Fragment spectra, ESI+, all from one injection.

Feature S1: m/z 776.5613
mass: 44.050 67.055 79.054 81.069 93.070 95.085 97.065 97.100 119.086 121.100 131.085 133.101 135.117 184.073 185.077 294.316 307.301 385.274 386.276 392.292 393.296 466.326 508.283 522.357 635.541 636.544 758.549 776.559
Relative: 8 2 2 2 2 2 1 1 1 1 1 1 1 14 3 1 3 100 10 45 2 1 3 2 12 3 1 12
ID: The ion is C45H79NO7P+. Class: Glycerophospholipids.
Assigned peaks: 776.559 C45H79NO7P+ (precursor); 635.541 C43H71O3+ (C2H8NO4P lost); 392.292 C20H43NO4P+; 385.274 C25H37O3+; 184.073 C5H15NO4P+; 44.050 C2H6N+

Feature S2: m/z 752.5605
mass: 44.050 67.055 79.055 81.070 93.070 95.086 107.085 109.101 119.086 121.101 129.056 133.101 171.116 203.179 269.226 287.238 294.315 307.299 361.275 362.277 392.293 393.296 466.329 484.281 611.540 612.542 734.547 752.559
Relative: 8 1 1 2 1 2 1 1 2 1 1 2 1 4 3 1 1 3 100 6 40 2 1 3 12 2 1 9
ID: [M+H]+ of PE O-38:5, C43H78NO7P.
Assigned peaks: 752.559 C43H79NO7P+ (precursor); 611.540 C41H71O3+ (C2H8NO4P lost); 392.293 C20H43NO4P+; 203.179 C15H23+; 44.050 C2H6N+

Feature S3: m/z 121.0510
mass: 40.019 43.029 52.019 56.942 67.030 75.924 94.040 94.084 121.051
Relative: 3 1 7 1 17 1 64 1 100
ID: Level 2: Purine | C5H4N4 | [M+H]+ | c1ncc2nc[nH]c2n1. Compound class: Imidazopyrimidines.
Assigned peaks: 121.051 C5H5N4+ (precursor); 94.040 C4H4N3+ (HCN lost); 52.019 C3H2N+ (C2H3N3 lost); 40.019 C2H2N+ (C3H3N3 lost)

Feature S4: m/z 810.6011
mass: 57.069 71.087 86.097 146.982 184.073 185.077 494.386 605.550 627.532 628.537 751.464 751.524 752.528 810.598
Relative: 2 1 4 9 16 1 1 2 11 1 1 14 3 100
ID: The ion is C44H86NNaO8P+. Class: Glycerophospholipids.
Assigned peaks: 810.598 C44H86NNaO8P+ (precursor); 751.524 C41H77NaO8P+ (C3H9N lost); 627.532 C39H72NaO4+ (C5H14NO4P lost); 605.550 C39H73O4+; 146.982 C2H5NaO4P+; 86.097 C5H12N+; 57.069 C4H9+

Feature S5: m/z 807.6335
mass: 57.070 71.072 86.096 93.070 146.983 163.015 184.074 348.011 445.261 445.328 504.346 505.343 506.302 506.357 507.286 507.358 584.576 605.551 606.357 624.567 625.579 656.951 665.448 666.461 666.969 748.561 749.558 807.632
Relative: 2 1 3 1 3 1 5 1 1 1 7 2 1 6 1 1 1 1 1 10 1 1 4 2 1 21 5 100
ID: [M+Na]+ of SM 40:2;O2, C45H89N2O6P.
Assigned peaks: 807.632 C45H89N2NaO6P+ (precursor); 749.558 C41H79N2NaO6P+ (C4H10 lost); 748.561 C42H80NNaO6P+ (C3H9N lost); 584.576 C40H74NO+; 506.357 C24H54NNaO6P+; 504.346 C26H51NO6P+; 146.983 C2H5NaO4P+; 93.070 C7H9+; 86.096 C5H12N+; 57.070 C4H9+

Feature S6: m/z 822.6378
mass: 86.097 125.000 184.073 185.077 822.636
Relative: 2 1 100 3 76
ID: Ion C48H89NO7P+, likely [M+H]+ of C48H88NO7P; structure open. Class: Glycerophospholipids.
Assigned peaks: 822.636 C48H89NO7P+ (precursor); 184.073 C5H15NO4P+

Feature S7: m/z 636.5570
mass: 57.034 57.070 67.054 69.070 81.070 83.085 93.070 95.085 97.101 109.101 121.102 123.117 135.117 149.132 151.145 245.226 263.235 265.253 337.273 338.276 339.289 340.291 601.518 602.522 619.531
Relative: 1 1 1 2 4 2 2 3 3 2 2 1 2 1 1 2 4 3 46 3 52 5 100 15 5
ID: [M+NH4]+ of DG 18:1_18:2, C39H70O5 (rule-based lipid annotation). Double-bond positions are not determined.
Assigned peaks: 601.518 C39H69O4+ (H2O + NH3 lost); 339.289 C21H39O3+; 337.273 C21H37O3+

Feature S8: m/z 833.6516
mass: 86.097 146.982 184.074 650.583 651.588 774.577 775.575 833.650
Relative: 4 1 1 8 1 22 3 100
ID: Ion C47H91N2NaO6P+, likely [M+Na]+ of C47H91N2O6P; structure open. Class: Sphingolipids.
Assigned peaks: 833.650 C47H91N2NaO6P+ (precursor); 774.577 C44H82NNaO6P+ (C3H9N lost); 86.097 C5H12N+

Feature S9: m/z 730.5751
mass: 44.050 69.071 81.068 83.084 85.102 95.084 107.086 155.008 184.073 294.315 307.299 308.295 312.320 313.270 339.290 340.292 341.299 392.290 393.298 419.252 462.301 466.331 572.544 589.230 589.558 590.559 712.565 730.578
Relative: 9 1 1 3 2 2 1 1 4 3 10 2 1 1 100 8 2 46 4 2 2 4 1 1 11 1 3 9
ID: The ion is C41H81NO7P+. Class: Glycerophospholipids.
Assigned peaks: 730.578 C41H81NO7P+ (precursor); 339.290 C21H39O3+; 307.299 C21H39O+; 184.073 C5H15NO4P+; 44.050 C2H6N+

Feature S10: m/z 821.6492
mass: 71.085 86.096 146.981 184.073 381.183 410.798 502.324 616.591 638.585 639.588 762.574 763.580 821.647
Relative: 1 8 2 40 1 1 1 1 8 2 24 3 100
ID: The ion is C46H91N2NaO6P+. Class: Sphingolipids.
Assigned peaks: 821.647 C46H91N2NaO6P+ (precursor); 86.096 C5H12N+

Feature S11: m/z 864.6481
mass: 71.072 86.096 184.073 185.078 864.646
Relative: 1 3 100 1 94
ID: Ion C50H91NO8P+, likely [M+H]+ of C50H90NO8P; structure open. Class: Glycerophospholipids.
Assigned peaks: 864.646 C50H91NO8P+ (precursor); 184.073 C5H15NO4P+

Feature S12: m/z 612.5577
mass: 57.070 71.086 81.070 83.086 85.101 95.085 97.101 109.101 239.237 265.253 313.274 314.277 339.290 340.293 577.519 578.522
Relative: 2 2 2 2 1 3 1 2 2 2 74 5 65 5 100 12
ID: Level 3: DG 16:0_18:1 | C37H70O5 | [M+NH4]+.
Assigned peaks: 577.519 C37H69O4+ (H2O + NH3 lost); 339.290 C21H39O3+; 313.274 C19H37O3+

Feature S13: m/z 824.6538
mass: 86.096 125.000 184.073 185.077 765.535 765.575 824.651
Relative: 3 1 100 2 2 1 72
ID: Lipid: PC O-40:4 (C48H90NO7P, [M+H]+). Only the total of carbons and double bonds is known.
Assigned peaks: 824.651 C48H91NO7P+ (precursor); 184.073 C5H15NO4P+

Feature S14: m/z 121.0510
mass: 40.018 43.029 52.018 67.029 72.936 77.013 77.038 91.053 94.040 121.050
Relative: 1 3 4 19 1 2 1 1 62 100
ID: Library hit: Purine; C5H4N4; [M+H]+; c1ncc2nc[nH]c2n1. Belongs to Organoheterocyclic compounds > Imidazopyrimidines.
Assigned peaks: 121.050 C5H5N4+ (precursor); 94.040 C4H4N3+ (HCN lost); 77.013 C4HN2+ (CH4N2 lost); 67.029 C3H3N2+ (C2H2N2 lost); 52.018 C3H2N+ (C2H3N3 lost); 40.018 C2H2N+ (C3H3N3 lost)

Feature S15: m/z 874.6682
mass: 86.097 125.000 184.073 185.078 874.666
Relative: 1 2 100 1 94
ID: Ion C52H93NO7P+, likely [M+H]+ of C52H92NO7P; structure open. Class: Glycerophospholipids.
Assigned peaks: 874.666 C52H93NO7P+ (precursor); 184.073 C5H15NO4P+

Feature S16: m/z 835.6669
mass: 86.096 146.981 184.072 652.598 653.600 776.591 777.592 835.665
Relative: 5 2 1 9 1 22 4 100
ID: [M+Na]+ of SM 42:2;O2, C47H93N2O6P.
Assigned peaks: 835.665 C47H93N2NaO6P+ (precursor); 776.591 C44H84NNaO6P+ (C3H9N lost); 652.598 C42H79NNaO2+ (C5H14NO4P lost); 146.981 C2H5NaO4P+; 86.096 C5H12N+

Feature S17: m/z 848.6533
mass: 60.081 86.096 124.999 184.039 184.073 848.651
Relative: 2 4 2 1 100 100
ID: Level 3: PC O-42:6 | C50H90NO7P | [M+H]+.
Assigned peaks: 848.651 C50H91NO7P+ (precursor); 184.073 C5H15NO4P+

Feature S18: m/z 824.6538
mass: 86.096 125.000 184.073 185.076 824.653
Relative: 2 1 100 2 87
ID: [M+H]+ of PC O-40:4, C48H90NO7P.
Assigned peaks: 824.653 C48H91NO7P+ (precursor); 184.073 C5H15NO4P+

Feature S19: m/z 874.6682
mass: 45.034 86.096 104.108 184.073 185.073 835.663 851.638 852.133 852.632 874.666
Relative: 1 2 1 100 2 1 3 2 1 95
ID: Lipid: PC O-44:7 (C52H92NO7P, [M+H]+).
Assigned peaks: 874.666 C52H93NO7P+ (precursor); 184.073 C5H15NO4P+

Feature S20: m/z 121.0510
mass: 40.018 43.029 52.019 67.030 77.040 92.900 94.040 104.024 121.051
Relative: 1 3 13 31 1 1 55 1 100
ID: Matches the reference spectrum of Purine. Formula C5H4N4, ion [M+H]+, structure c1ncc2nc[nH]c2n1. Belongs to Imidazopyrimidines.
Assigned peaks: 121.051 C5H5N4+ (precursor); 94.040 C4H4N3+ (HCN lost); 67.030 C3H3N2+ (C2H2N2 lost); 52.019 C3H2N+ (C2H3N3 lost); 40.018 C2H2N+ (C3H3N3 lost)

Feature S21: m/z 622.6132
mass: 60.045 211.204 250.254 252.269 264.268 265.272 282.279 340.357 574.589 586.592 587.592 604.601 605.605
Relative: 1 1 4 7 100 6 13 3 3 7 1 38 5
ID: Head-group and chain ions give ceramide: Cer 18:1;O2/22:0, C40H79NO3, [M+H]+. Double-bond positions are not determined.
Assigned peaks: 604.601 C40H78NO2+ (H2O lost); 586.592 C40H76NO+ (2 H2O lost); 282.279 C18H36NO+; 264.268 C18H34N+; 252.269 C17H34N+

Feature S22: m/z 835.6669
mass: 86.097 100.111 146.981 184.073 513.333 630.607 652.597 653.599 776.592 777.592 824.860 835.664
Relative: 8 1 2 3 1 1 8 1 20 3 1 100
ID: [M+Na]+ of SM 42:2;O2, C47H93N2O6P.
Assigned peaks: 835.664 C47H93N2NaO6P+ (precursor); 776.592 C44H84NNaO6P+ (C3H9N lost); 146.981 C2H5NaO4P+; 86.097 C5H12N+

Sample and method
Organism: Homo sapiens
Acquired on: 6545 Q-TOF LC/MS
Dose: 50 uL injection
Title: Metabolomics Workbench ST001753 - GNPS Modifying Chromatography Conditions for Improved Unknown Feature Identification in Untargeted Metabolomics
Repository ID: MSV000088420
